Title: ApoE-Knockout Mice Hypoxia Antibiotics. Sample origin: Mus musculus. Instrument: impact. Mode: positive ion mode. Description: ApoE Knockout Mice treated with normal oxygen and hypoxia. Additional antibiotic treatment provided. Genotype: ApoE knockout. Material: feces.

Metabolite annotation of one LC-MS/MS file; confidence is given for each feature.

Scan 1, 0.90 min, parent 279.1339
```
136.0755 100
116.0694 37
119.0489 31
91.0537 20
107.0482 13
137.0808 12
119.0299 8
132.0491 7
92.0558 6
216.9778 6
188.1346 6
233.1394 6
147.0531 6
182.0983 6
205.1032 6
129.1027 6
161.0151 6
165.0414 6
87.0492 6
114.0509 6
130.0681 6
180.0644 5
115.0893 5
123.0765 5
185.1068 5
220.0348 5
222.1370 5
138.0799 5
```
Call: Ion C14H19N2O4+, likely [M+H]+ of C14H18N2O4; structure open. Likely class: Carboxylic acids and derivatives. Confidence 0.93.
Peaks: 91.0537 = C7H7+; 107.0482 = C7H7O+; 119.0489 = C8H7O+; 123.0765 = C3H11N2O3+; 129.1027 = C6H13N2O+; 136.0755 = C8H10NO+; 185.1068 = C12H13N2+ (loss of C2H6O4)

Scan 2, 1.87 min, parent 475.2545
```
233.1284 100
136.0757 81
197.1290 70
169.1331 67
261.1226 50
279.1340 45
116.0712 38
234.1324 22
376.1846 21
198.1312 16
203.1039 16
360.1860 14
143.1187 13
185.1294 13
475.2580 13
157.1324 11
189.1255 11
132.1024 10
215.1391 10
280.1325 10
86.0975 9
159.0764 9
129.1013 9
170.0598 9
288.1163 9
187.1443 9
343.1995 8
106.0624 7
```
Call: Ion C24H35N4O6+, likely [M+H]+ of C24H34N4O6; structure open. Likely class: Polypeptides. Confidence 0.95.
Peaks: 116.0712 = C5H10NO2+; 129.1013 = C6H13N2O+; 132.1024 = C6H14NO2+; 136.0757 = C8H10NO+; 143.1187 = C7H15N2O+; 159.0764 = C6H11N2O3+; 169.1331 = C9H17N2O+; 170.0598 = C11H8NO+; 185.1294 = C9H17N2O2+; 187.1443 = C9H19N2O2+; 189.1255 = C11H15N3+•; 197.1290 = C10H17N2O2+; 203.1039 = C8H15N2O4+; 215.1391 = C10H19N2O3+; 233.1284 = C13H17N2O2+; 261.1226 = C14H17N2O3+; 279.1340 = C14H19N2O4+; 280.1325 = C18H18NO2+; 376.1846 = C19H26N3O5+ (loss of C5H9NO); 475.2580 = C24H35N4O6+ (precursor)
Candidates for C24H34N4O6 [M+H]+, with the chance of each: CC(C)C(N)C(=O)N1CCCC1C(=O)NC(Cc1ccc(O)cc1)C(=O)N1CCCC1C(=O)O (in silico): 0.23; other: 0.77

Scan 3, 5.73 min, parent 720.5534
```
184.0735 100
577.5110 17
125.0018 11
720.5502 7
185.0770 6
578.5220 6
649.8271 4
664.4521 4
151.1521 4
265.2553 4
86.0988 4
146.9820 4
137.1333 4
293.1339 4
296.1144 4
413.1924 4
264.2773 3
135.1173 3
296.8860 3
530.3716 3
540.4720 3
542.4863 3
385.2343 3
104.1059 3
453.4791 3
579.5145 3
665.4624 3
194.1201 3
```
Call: Lipid PC 31:0 (C39H78NO8P, [M+H]+); chains and positions are not fixed. Confidence 0.93.
Peaks: 184.0735 = C5H15NO4P+; 720.5502 = C39H79NO8P+ (precursor)

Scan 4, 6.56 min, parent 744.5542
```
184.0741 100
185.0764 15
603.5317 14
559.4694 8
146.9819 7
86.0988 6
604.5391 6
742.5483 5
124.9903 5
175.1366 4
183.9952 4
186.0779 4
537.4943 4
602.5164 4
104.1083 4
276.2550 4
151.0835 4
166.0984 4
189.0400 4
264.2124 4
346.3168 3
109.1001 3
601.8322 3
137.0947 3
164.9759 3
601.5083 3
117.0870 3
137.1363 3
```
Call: The ion is C41H79NO8P+. Likely class: Glycerophospholipids. Confidence 0.97.
Peaks: 184.0741 = C5H15NO4P+; 559.4694 = C36H63O4+; 603.5317 = C39H71O4+
